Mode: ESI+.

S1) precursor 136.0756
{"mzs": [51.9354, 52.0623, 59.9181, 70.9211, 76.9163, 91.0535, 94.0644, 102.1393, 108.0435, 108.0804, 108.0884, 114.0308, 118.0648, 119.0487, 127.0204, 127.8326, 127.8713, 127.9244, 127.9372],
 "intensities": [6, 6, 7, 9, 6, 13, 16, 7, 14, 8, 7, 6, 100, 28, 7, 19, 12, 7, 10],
 "label": ["", "", "", "", "", "C7H7+ (loss of CH3NO)", "C6H8N+ (loss of C2H2O)", "", "C6H6NO+ (loss of C2H4)", "C7H10N+ (loss of CO)", "", "", "C8H8N+ (loss of H2O)", "C8H7O+ (loss of NH3)", "", "", "", "", ""]}
Ion formula C8H10NO+; adduct and structure open. tR 2.1 min.

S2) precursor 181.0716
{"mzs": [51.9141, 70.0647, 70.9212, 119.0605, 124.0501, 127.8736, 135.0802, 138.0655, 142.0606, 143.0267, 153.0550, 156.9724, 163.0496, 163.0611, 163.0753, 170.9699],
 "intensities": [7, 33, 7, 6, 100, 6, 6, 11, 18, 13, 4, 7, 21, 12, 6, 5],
 "label": ["", "C4H8N+", "", "", "C5H6N3O+ (loss of C2H3NO)", "", "", "C6H8N3O+ (loss of HNCO)", "C5H8N3O2+ (loss of C2HN)", "", "", "", "", "C7H7N4O+ (loss of H2O)", "", ""]}
C7H9N4O2+; most likely C7H8N4O2 as [M+H]+. No structure assigned. tR 2.5 min.
Possible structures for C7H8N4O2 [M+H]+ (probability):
- 0.30 Paraxanthine, Cn1c(O)nc2ncn(C)c2c1=O
- 0.12 1,9-dimethyl-7H-purine-6,8-dione, Cn1cnc2c([nH]c(=O)n2C)c1=O
- 0.11 Theophylline, Cn1c(=O)c2[nH]cnc2n(C)c1=O
- 0.47 not listed

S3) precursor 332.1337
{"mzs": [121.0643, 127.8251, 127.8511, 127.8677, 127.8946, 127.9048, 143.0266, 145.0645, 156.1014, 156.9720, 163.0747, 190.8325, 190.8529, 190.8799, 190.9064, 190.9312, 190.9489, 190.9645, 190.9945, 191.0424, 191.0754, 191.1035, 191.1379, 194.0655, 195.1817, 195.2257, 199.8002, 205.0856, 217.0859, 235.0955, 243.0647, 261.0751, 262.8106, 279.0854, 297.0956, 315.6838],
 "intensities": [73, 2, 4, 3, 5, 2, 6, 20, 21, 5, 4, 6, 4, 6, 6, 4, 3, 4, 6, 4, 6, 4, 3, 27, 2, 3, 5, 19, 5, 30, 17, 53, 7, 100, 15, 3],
 "label": ["C8H9O+", "", "", "", "", "", "", "C10H9O+", "C8H14NO2+", "", "C10H11O2+", "", "", "", "", "", "", "", "", "", "", "", "", "C6H12NO6+", "", "", "", "C12H13O3+", "C13H13O3+", "C13H15O4+ (loss of CH7NO4)", "C14H11O4+ (loss of H11NO4)", "C14H13O5+ (loss of H9NO3)", "", "C14H15O6+ (loss of 2 H2O + NH3)", "C14H17O7+ (loss of H2O + NH3)", ""]}
Ion formula C14H22NO8+; adduct and structure open. Likely class: Organooxygen compounds. tR 2.8 min.

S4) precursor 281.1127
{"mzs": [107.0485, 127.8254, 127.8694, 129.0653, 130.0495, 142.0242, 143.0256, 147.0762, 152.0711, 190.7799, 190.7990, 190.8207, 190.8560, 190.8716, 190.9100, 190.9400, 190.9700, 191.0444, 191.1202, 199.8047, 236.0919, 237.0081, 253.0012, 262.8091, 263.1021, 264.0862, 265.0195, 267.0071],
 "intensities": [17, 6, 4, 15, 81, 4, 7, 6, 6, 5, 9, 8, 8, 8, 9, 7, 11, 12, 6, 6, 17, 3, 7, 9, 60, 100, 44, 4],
 "label": ["C7H7O+", "", "", "C5H9N2O2+", "C5H8NO3+", "", "", "C5H11N2O3+", "C8H10NO2+", "", "", "", "", "", "", "", "", "C9H7N2O3+ (loss of C4H10O2)", "", "", "C12H14NO4+ (loss of CH3NO)", "", "", "", "C13H15N2O4+ (loss of H2O)", "C13H14NO5+ (loss of NH3)", "", ""]}
C13H17N2O5+; most likely C13H16N2O5 as [M+H]+. No structure assigned. Likely class: Carboxylic acids and derivatives. tR 2.8 min.

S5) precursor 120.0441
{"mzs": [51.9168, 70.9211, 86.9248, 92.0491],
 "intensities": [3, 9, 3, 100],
 "label": ["", "", "", "C6H6N+ (loss of CO)"]}
C7H6NO+; most likely C7H5NO as [M+H]+. No structure assigned. tR 3.5 min.
Possible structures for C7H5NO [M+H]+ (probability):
- 0.26 2-Hydroxybenzonitrile, N#Cc1ccccc1O
- 0.06 Anthranil, c1ccc2nocc2c1
- 0.04 4-Hydroxybenzonitrile, N#Cc1ccc(O)cc1
- 0.64 not listed

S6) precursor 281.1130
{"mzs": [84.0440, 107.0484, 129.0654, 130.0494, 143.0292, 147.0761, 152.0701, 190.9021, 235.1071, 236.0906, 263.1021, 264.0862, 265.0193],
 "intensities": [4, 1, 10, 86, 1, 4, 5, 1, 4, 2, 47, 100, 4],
 "label": ["", "", "C5H9N2O2+", "C5H8NO3+", "", "", "C8H10NO2+", "", "", "", "C13H15N2O4+ (loss of H2O)", "C13H14NO5+ (loss of NH3)", ""]}
C13H17N2O5+; most likely C13H16N2O5 as [M+H]+. No structure assigned. Likely class: Carboxylic acids and derivatives. tR 3.6 min.

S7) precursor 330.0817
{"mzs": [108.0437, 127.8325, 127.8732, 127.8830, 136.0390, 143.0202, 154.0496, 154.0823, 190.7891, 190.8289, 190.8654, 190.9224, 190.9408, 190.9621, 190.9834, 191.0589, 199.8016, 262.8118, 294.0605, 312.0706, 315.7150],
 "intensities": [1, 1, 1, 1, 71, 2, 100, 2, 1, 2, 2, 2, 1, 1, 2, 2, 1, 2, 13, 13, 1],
 "label": ["", "", "", "", "C7H6NO2+", "", "C7H8NO3+", "", "", "", "", "", "", "", "", "", "", "", "C13H12NO7+ (loss of 2 H2O)", "C13H14NO8+ (loss of H2O)", ""]}
C13H16NO9+; most likely C13H15NO9 as [M+H]+. No structure assigned. Likely class: Organooxygen compounds. tR 3.6 min.

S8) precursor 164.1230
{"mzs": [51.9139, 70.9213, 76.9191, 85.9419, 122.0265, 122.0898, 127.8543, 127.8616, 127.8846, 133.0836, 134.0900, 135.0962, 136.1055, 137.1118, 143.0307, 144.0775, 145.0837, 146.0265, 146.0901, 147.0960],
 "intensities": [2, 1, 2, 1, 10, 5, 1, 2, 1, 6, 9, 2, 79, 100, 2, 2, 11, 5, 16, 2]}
Unassigned. tR 3.7 min.

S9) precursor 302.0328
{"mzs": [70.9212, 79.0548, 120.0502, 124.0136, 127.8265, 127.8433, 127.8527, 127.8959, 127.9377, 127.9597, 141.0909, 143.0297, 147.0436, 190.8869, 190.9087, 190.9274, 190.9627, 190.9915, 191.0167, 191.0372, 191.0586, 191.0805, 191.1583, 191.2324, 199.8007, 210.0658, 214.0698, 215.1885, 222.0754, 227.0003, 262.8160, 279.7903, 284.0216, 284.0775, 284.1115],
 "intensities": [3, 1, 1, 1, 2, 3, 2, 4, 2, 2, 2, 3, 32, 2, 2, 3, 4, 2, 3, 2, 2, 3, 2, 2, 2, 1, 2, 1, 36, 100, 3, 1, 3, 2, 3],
 "label": ["", "", "", "", "", "", "", "", "", "", "", "", "C9H7O2+", "", "", "", "", "", "", "", "", "", "", "", "", "", "", "", "C11H12NO4+ (loss of SO3)", "C9H7O5S+ (loss of C2H5NO2)", "", "", "", "", ""]}
C11H12NO7S+; most likely C11H11NO7S as [M+H]+. No structure assigned. tR 4.7 min.
Possible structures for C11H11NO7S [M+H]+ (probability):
- 0.21 2-[[(E)-3-(3-sulfooxyphenyl)prop-2-enoyl]amino]acetic acid, O=C(O)CNC(=O)C=Cc1cccc(OS(=O)(=O)O)c1
- 0.11 O=C(O)CNC(=O)C=Cc1ccc(OS(=O)(=O)O)cc1 (in silico)
- 0.68 not listed

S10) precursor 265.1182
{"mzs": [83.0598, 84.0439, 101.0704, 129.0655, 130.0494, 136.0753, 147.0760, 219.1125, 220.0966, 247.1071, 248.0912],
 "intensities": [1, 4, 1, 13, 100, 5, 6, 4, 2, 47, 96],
 "label": ["", "C4H6NO+", "C4H9N2O+", "C5H9N2O2+", "C5H8NO3+", "C8H10NO+", "C5H11N2O3+", "", "", "C13H15N2O3+ (loss of H2O)", "C13H14NO4+ (loss of NH3)"]}
Formula C13H16N2O4, ion [M+H]+. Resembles Phenylacetylglutamine (NC(=O)CCC(NC(=O)Cc1ccccc1)C(=O)O) but not peak for peak; possibly an isomer. (Organic acids and derivatives > Carboxylic acids and derivatives). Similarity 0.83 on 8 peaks. tR 4.9 min.

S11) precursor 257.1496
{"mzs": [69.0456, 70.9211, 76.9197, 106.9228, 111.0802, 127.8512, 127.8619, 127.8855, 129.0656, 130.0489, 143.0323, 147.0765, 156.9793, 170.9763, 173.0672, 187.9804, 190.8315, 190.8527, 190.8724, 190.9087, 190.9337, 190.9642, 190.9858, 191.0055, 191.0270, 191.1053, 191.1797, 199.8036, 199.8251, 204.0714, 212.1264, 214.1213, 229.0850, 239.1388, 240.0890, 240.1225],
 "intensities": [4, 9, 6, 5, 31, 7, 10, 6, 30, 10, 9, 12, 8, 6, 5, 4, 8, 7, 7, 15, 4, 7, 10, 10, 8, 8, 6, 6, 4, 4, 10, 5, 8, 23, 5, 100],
 "label": ["", "", "", "", "C7H11O+", "", "", "", "C5H9N2O2+", "C5H8NO3+", "", "C5H11N2O3+", "", "", "", "", "", "", "", "", "", "", "", "", "", "", "", "", "", "", "", "", "", "C12H19N2O3+ (loss of H2O)", "", "C12H18NO4+ (loss of NH3)"]}
Ion formula C12H21N2O4+; adduct and structure open. tR 5.7 min.

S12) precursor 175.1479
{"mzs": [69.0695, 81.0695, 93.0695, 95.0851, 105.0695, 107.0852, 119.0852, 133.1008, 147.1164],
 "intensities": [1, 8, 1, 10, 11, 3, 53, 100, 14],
 "label": ["", "C6H9+ (loss of C7H10)", "", "C7H11+ (loss of C6H8)", "C8H9+ (loss of C5H10)", "", "C9H11+ (loss of C4H8)", "C10H13+ (loss of C3H6)", "C11H15+ (loss of C2H4)"]}
Ion formula C13H19+; adduct and structure open. tR 5.8 min.
Possible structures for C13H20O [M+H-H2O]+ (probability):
- 0.12 2,5,5-trimethyl-1,3,6,7-tetrahydronaphthalen-2-ol, CC1(O)CC=C2C(=CCCC2(C)C)C1
- 0.03 CC1=CC2=CC(O)CC(C)(C)C2CC1 (in silico)
- 0.85 not listed

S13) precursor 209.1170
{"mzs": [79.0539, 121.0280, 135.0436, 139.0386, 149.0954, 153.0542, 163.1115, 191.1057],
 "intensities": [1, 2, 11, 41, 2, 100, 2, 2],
 "label": ["", "", "C8H7O2+ (loss of C4H10O)", "C7H7O3+ (loss of C5H10)", "", "C8H9O3+ (loss of C4H8)", "", ""]}
Ion formula C12H17O3+; adduct and structure open. tR 8.6 min.

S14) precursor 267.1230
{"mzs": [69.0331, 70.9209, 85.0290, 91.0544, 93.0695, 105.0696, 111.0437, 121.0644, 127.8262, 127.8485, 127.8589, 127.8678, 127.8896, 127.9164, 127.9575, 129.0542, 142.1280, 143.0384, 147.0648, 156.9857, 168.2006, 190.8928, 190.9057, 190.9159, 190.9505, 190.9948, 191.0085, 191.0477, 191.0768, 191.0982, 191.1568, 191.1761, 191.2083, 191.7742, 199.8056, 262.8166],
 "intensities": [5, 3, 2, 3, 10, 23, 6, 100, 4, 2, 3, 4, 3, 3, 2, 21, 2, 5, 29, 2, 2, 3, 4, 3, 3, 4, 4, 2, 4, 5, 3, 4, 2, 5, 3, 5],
 "label": ["C4H5O+", "", "", "", "C7H9+", "C8H9+", "C6H7O2+", "C8H9O+", "", "", "", "", "", "", "", "C6H9O3+", "", "", "C6H11O4+", "", "", "", "", "", "", "", "", "", "", "", "", "", "", "", "", ""]}
Ion formula C14H19O5+; adduct and structure open. tR 9.5 min.

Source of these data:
Sample origin: Homo sapiens
Instrument: LTQ Orbitrap
Study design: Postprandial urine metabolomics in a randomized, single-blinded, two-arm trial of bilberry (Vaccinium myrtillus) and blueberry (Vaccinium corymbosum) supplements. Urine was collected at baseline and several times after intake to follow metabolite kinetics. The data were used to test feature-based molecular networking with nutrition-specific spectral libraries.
Sample: treatment: bilberry (Vaccinium myrtillus) supplement; time: 60 min; material: urine; method: positive ionization, DDA, LTQ Orbitrap
Dataset: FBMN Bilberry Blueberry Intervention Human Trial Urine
